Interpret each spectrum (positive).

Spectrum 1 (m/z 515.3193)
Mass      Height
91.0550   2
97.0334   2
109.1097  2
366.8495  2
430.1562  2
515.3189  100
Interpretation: Unknown. Collision energy 27.5.

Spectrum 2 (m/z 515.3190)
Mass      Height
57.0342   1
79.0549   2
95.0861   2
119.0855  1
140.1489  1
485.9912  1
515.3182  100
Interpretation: Unassigned. Collision energy 27.5.

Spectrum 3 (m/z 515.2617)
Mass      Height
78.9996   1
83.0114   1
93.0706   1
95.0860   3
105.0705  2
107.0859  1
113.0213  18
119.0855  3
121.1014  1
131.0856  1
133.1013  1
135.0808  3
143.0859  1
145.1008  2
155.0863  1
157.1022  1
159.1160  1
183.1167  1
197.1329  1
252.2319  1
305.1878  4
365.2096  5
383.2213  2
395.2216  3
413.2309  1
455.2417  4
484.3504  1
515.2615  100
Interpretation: C27H40NaO8+; most likely C27H40O8 as [M+Na]+. No structure assigned. Collision energy 27.5.
Fragment ions: 83.0114 = C2H4NaO2+; 93.0706 = C7H9+; 95.0860 = C7H11+; 105.0705 = C8H9+; 107.0859 = C8H11+; 113.0213 = C3H6NaO3+; 119.0855 = C9H11+; 121.1014 = C9H13+; 131.0856 = C10H11+; 133.1013 = C10H13+; 135.0808 = C9H11O+; 143.0859 = C11H11+; 145.1008 = C11H13+; 155.0863 = C12H11+; 157.1022 = C12H13+; 159.1160 = C12H15+; 183.1167 = C14H15+; 197.1329 = C15H17+; 305.1878 = C20H26NaO+; 365.2096 = C22H30NaO3+; 383.2213 = C24H31O4+; 395.2216 = C25H31O4+; 413.2309 = C23H34NaO5+; 455.2417 = C25H36NaO6+ loss of C2H4O2; 515.2615 = C27H40NaO8+ precursor

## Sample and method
Species named by the depositors: Taxus wallichiana var. chinensis
Mass spectrometer: Q Exactive
Study: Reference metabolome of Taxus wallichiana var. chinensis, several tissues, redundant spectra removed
